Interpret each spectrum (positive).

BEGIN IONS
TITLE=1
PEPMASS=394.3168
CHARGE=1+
377.2911 9 C20H41O6+ loss of NH3
249.1693 31 C12H25O5+
191.1276 37 C9H19O4+
185.1535 31 C11H21O2+
175.1329 9 C9H19O3+
173.1172 28 C9H17O3+
156.0324 100
138.0219 40
133.0858 100 C6H13O3+
131.0707 4
117.0910 63 C6H13O2+
115.0753 66 C6H11O2+
113.0597 13 C6H9O2+
109.1009 5 C8H13+
101.0959 6 C6H13O+
99.0804 17 C6H11O+
97.0648 19 C6H9O+
95.0858 6 C7H11+
91.0389 6 C3H7O3+
87.0442 4
81.0699 5 C6H9+
75.0443 76 C3H7O2+
END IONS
Ion C20H44NO6+, likely [M+NH4]+ of C20H40O6; structure open. Observed at 626 s.

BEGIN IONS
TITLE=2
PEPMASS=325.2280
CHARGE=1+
325.2272 100 precursor
297.1962 1
296.1882 15 C19H24N2O+•
281.1647 35 C18H21N2O+ loss of C3H8
176.1069 53 C11H14NO+
148.0754 2 C9H10NO+
END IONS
Composition C21H29N2O+; not identified further. Observed at 628 s.

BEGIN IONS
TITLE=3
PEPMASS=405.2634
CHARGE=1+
226.0900 4
184.0426 5
173.0968 1
167.0340 13 C8H7O4+
156.1020 2
149.0234 100 C8H5O3+
142.0946 4
141.0912 6 C8H13O2+
135.0804 2
133.1013 2
127.1118 24 C8H15O+
123.1169 2
119.0856 2
114.0631 2
113.0598 5 C6H9O2+
109.1012 21 C8H13+
107.0856 1
95.0855 3
93.0697 1
85.0648 2
83.0857 3
81.0700 3
END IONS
Ion C24H37O5+, likely [M+H]+ of C24H36O5; structure open. Observed at 629 s.
Structure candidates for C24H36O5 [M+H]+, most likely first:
2-O-octanoyl 1-O-octyl benzene-1,2-dicarboxylate, CCCCCCCCOC(=O)c1ccccc1C(=O)OC(=O)CCCCCCC, p=0.07
CCCCC(CC)COC(=O)c1ccccc1C(=O)OCC(CC)CCC(C)=O (in silico), p=0.05
CCCCCCCCOC(=O)c1ccccc1C(=O)OCCCCCCCC=O (in silico), p=0.03
other, p=0.85

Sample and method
Source given for the study: environmental samples
Mass spectrometer: Q Exactive
Preparation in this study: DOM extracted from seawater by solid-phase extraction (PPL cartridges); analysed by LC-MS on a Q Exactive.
This injection: setting: coral reef; method: Q Exactive LC-MS; material: coral reef seawater dissolved organic matter; extract: solid-phase extraction (PPL)
Project: DOM - Curacao Coral Reef
Keywords: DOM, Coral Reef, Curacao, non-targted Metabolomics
